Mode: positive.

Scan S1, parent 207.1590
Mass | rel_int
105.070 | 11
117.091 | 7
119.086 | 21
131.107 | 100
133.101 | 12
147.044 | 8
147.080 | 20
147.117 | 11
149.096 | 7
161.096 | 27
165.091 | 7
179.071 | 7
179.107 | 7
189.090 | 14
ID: Ion C10H23O4+, likely [M+H]+ of C10H22O4; structure open. Elutes at 4.8 min.

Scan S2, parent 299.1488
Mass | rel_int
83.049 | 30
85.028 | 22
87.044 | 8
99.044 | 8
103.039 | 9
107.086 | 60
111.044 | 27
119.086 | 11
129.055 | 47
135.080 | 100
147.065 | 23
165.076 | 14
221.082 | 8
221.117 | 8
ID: Main product ions: 135.080 C9H11O+, 129.055 C6H9O3+, 107.086 C8H11+, 83.049 C5H7O+. Ion C15H23O6+, likely [M+H]+ of C15H22O6; structure open. Elutes at 5.1 min.

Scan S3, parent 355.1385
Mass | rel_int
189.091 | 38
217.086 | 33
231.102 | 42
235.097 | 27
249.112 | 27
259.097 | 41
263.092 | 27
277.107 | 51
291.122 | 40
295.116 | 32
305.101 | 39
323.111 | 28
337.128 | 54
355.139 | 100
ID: Fragment formulas: 337.128 C17H21O7+, 277.107 C15H17O5+, 231.102 C14H15O3+. Ion C17H23O8+, likely [M+H]+ of C17H22O8; structure open. Elutes at 5.2 min.

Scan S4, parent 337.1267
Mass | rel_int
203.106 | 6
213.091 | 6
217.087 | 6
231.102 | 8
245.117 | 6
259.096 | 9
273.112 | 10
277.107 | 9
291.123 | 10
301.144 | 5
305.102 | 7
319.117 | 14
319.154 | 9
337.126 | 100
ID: Peaks explained: 319.117 C17H19O6+, 291.123 C16H19O5+, 277.107 C15H17O5+, 273.112 C16H17O4+, 259.096 C15H15O4+, 231.102 C14H15O3+. Composition C17H21O7+; not identified further. Elutes at 4.8 min.

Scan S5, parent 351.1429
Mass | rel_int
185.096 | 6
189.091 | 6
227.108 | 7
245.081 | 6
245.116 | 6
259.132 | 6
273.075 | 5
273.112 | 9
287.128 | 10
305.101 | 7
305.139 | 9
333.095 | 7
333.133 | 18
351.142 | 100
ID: Ion C18H23O7+, likely [M+H]+ of C18H22O7; structure open. Elutes at 4.9 min.

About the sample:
Source given for the study: environmental samples
Instrument: Q Exactive
Preparation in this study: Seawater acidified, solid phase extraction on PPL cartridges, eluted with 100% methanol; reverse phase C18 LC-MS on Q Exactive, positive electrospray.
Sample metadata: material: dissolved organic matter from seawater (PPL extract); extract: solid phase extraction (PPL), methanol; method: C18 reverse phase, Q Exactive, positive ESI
Study: Lab ETNP 2017 and 2018
Keywords: DOM, marine metabolomes
